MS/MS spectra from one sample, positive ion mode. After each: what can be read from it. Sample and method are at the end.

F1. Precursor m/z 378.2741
86.0966	5	C5H12N+
110.0711	100	C5H8N3+
156.0763	35	C6H10N3O2+
378.2739	49	precursor
What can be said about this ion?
Ion C21H36N3O3+, likely [M+H]+ of C21H35N3O3; structure open. Retention 657 s.

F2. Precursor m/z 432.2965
136.0617	100	C5H6N5+
137.0458	10	C5H5N4O+
432.2967	56	precursor
What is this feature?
Ion C23H38N5O3+, likely [M+H]+ of C23H37N5O3; structure open. Retention 677 s.
Structure candidates for C23H37N5O3 [M+H]+, most likely first: 13% O=C(O)CCCCCCCCCCCCCCCCC(=O)Nc1ncnc2nc[nH]c12 (in silico); 5% 9-(6-aminopurin-9-yl)-8-oxooctadecanoic acid, CCCCCCCCCC(C(=O)CCCCCCC(=O)O)n1cnc2c(N)ncnc21; 3% 10-(6-aminopurin-9-yl)-8-oxooctadecanoic acid, CCCCCCCCC(CC(=O)CCCCCCC(=O)O)n1cnc2c(N)ncnc21; 79% none of these

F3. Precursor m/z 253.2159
69.0698	28	C5H9+
81.0700	81	C6H9+
83.0857	47	C6H11+
95.0855	89	C7H11+
97.1013	55	C7H13+
105.0701	33	C8H9+
109.1014	49	C8H13+
111.1172	25	C8H15+
119.0856	33	C9H11+
121.1015	29	C9H13+
123.1165	21	C9H15+
133.1008	36	C10H13+
135.1166	26	C10H15+
147.1171	32
161.1324	25
193.1951	21	C14H25+ (C2H4O2 lost)
217.1949	94	C16H25+ (2 H2O lost)
235.2056	100	C16H27O+ (H2O lost)
What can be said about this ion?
The ion is C16H29O2+. Retention 710 s.

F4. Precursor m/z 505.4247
67.0544	4	C5H7+
81.0699	14	C6H9+
83.0856	4	C6H11+
93.0699	4	C7H9+
95.0854	17	C7H11+
97.1011	4	C7H13+
107.0854	4	C8H11+
109.1010	12	C8H13+
121.1010	4	C9H13+
123.1167	8	C9H15+
133.1011	3	C10H13+
135.1165	4	C10H15+
137.1322	5	C10H17+
149.1323	3	C11H17+
265.2162	3	C17H29O2+
279.2317	3	C18H31O2+
487.4139	2	C32H55O3+ (H2O lost)
505.4247	100	precursor
What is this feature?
The ion is C32H57O4+. Retention 714 s.

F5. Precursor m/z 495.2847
91.0542	9	C7H7+
107.0491	60	C7H7O+
109.1012	19	C8H13+
121.1012	9	C9H13+
123.1167	15	C9H15+
131.0492	9	C9H7O+
133.0648	6	C9H9O+
140.0706	7	C7H10NO2+
145.0646	30	C10H9O+
159.0803	21	C11H11O+
165.0656	16	C8H9N2O2+
173.0965	11	C12H13O+
183.0770	15	C8H11N2O3+
229.1587	27	C16H21O+
279.1744	7	C20H23O+
459.2638	11	C29H35N2O3+ (2 H2O lost)
477.2743	100	C29H37N2O4+ (H2O lost)
495.2849	38	precursor
Best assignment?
Ion C29H39N2O5+, likely [M+H]+ of C29H38N2O5; structure open. Retention 731 s.
Structure candidates for C29H38N2O5 [M+H]+, most likely first: 18% Ikarugamycin epoxide, CCC1C(C)CC2C3CC4C=CC(O)=C5C(=O)NC(CCCNC(=O)C=CCC4C3C3OC3C12)C5=O; 5% Xanthobaccin C, CCC1CC2CC3C4CC=CC(=O)NCCCC5NC(=O)C(=C5O)C(=O)C=CC4CC(=O)C3C2C1C; 77% none of these

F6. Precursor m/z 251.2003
67.0547	8	C5H7+
81.0698	31	C6H9+
93.0695	35	C7H9+
97.1009	15	C7H13+
107.0855	25	C8H11+
121.1015	23	C9H13+
125.0960	100	C8H13O+
133.1011	6	C10H13+
135.1167	18	C10H15+
145.1013	5
149.1327	7	C11H17+
205.1956	17	C15H25+ (CH2O2 lost)
251.2005	46	precursor
Annotation?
The ion is C16H27O2+. Retention 742 s.

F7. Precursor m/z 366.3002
81.0697	9	C6H9+
86.0965	96	C5H12N+
95.0858	14	C7H11+
109.1009	5	C8H13+
132.1018	100	C6H14NO2+
217.1952	7	C16H25+
320.2953	13	C21H38NO+ (CH2O2 lost)
366.3004	32	precursor
Identity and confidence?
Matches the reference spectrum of FA 16:2 amide of leucine: C22H39NO3, ion [M+H]+. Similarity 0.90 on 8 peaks. Retention 745 s.

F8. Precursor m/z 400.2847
95.0852	8	C7H11+
120.0805	100	C8H10N+
166.0862	70	C9H12NO2+
324.2510	3
400.2841	11	precursor
Best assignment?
Ion C25H38NO3+, likely [M+H]+ of C25H37NO3; structure open. Retention 752 s.

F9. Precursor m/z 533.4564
67.0545	5	C5H7+
81.0700	18	C6H9+
83.0857	6	C6H11+
93.0700	4	C7H9+
95.0856	26	C7H11+
97.1012	4	C7H13+
107.0856	5	C8H11+
109.1011	15	C8H13+
119.0854	3	C9H11+
121.1012	6	C9H13+
123.1166	9	C9H15+
135.1166	5	C10H15+
137.1326	6	C10H17+
149.1324	4	C11H17+
151.1478	5	C11H19+
279.2317	4	C18H31O2+
293.2478	4	C19H33O2+
533.4560	100	precursor
What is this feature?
Ion formula probably C34H61O4+. Retention 755 s.

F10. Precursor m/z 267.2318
69.0698	31	C5H9+
81.0700	72	C6H9+
83.0857	59	C6H11+
91.0544	31	C7H7+
93.0701	36	C7H9+
95.0855	94	C7H11+
97.1013	58	C7H13+
105.0699	31	C8H9+
107.0858	31	C8H11+
109.1012	49	C8H13+
111.1167	37	C8H15+
119.0856	29	C9H11+
121.1012	29	C9H13+
123.1172	24	C9H15+
133.1013	35	C10H13+
147.1167	26
231.2104	80	C17H27+ (2 H2O lost)
249.2210	100	C17H29O+ (H2O lost)
What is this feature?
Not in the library, but it fragments like FA 18:2 offset by -14.0157 = -CH2. That gives C17H30O2 ([M+H]+). Probably one CH2 fewer (demethylated form or lower homolog); the site is not known. Retention 763 s.

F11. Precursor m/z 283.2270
69.0699	15	C5H9+
81.0701	23	C6H9+
83.0859	14	C6H11+
95.0856	30	C7H11+
97.1017	11	C7H13+
109.1010	18	C8H13+
111.1168	10	C8H15+
121.1010	18	C9H13+
135.1169	16	C10H15+
139.1119	57	C9H15O+
147.1169	6	C11H15+
149.1322	7	C11H17+
163.1476	5	C12H19+
219.2109	19	C16H27+ (CH2O2 + H2O lost)
237.2214	17	C16H29O+ (CH2O2 lost)
247.2055	20	C17H27O+ (2 H2O lost)
265.2161	100	C17H29O2+ (H2O lost)
What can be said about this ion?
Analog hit: bempedoic acid | CC(C)(CCCCCC(O)CCCCCC(C)(C)C(=O)O)C(=O)O | [M+H-2H2O]+ | delta -26.0157 | -C2H2. That gives C17H31O3+. Treat the relationship as a lead only. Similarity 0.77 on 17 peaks. Retention 794 s.

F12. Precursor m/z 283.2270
67.0545	6	C5H7+
81.0701	20	C6H9+
83.0494	10	C5H7O+
93.0701	18	C7H9+
95.0858	19	C7H11+
97.1014	11	C7H13+
107.0858	15	C8H11+
109.1015	13	C8H13+
121.1012	13	C9H13+
125.0962	57	C8H13O+
135.1171	12	C10H15+
149.1323	5	C11H17+
153.1280	6	C10H17O+
205.1950	14	C15H25+ (C2H6O3 lost)
215.1797	8	C16H23+ (CH8O3 lost)
223.2057	10	C15H27O+ (C2H4O2 lost)
233.1901	16	C16H25O+ (CH6O2 lost)
251.2003	100	C16H27O2+ (CH4O lost)
Identity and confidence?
The ion is C17H31O3+. Retention 858 s.

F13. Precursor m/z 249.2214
67.0543	8	C5H7+
81.0702	28	C6H9+
91.0543	20	C7H7+
95.0855	37	C7H11+
97.0656	5	C6H9O+
105.0701	14	C8H9+
109.1013	16	C8H13+
121.1011	13	C9H13+
123.1173	7	C9H15+
133.1013	13	C10H13+
135.1164	10	C10H15+
147.1171	11	C11H15+
161.1325	8	C12H17+ (C5H12O lost)
165.1636	7	C12H21+ (C5H8O lost)
231.2105	52	C17H27+ (H2O lost)
249.2210	100	precursor
Which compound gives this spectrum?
The ion is C17H29O+. Retention 878 s.

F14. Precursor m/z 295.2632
69.0700	23	C5H9+
79.0542	28	C6H7+
81.0699	83	C6H9+
83.0852	38	C6H11+
93.0698	41	C7H9+
95.0857	100	C7H11+
97.1013	38	C7H13+
107.0854	30	C8H11+
109.1013	50	C8H13+
119.0857	33	C9H11+
121.1012	29	C9H13+
123.1164	18	C9H15+
133.1006	29	C10H13+
135.1170	22	C10H15+
147.1166	21	C11H15+
245.2260	72	C18H29+ (CH6O2 lost)
263.2365	75	C18H31O+ (CH4O lost)
265.2158	17	C17H29O2+ (C2H6 lost)
Which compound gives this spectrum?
The ion is C19H35O2+. Retention 922 s.

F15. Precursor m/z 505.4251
67.0546	7	C5H7+
81.0701	26	C6H9+
83.0855	6	C6H11+
95.0855	32	C7H11+
97.1007	5	C7H13+
107.0858	6	C8H11+
109.1012	20	C8H13+
121.1010	8	C9H13+
123.1169	15	C9H15+
133.1016	4	C10H13+
135.1169	7	C10H15+
137.1321	8	C10H17+
147.1161	4	C11H15+
149.1324	5	C11H17+
151.1483	4	C11H19+
265.2165	4	C17H29O2+
279.2318	4	C18H31O2+
505.4247	100	precursor
What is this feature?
The ion is C32H57O4+. Retention 1119 s.

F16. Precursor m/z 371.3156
101.0596	59	C5H9O2+
111.0440	46	C6H7O2+
129.0542	100	C6H9O3+
147.0651	26	C6H11O4+
241.1795	5	C14H25O3+ (piece *C(=O)CCCCC(=O)OCC(CC)CCCC)
Annotation?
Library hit: Di(2-ethylhexyl) adipate; C22H42O4; [M+H]+; CCCCC(CC)COC(=O)CCCCC(=O)OCC(CC)CCCC. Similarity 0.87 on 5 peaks. Retention 1126 s.

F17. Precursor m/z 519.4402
67.0543	5	C5H7+
81.0698	24	C6H9+
83.0856	6	C6H11+
95.0854	29	C7H11+
97.1008	6	C7H13+
107.0855	7	C8H11+
109.1012	19	C8H13+
121.1011	9	C9H13+
123.1166	13	C9H15+
133.1004	4	C10H13+
135.1170	7	C10H15+
137.1321	8	C10H17+
147.1165	5	C11H15+
149.1322	6	C11H17+
151.1479	3	C11H19+
173.1322	4	C13H17+
279.2313	3	C18H31O2+
519.4400	100	precursor
What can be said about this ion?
Ion formula probably C33H59O4+. Retention 1208 s.

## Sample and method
Organism: Pseudoalteromonas
Instrument: impact II
Medium: agar
Strain: DL2-H1
Extract: Wet
Data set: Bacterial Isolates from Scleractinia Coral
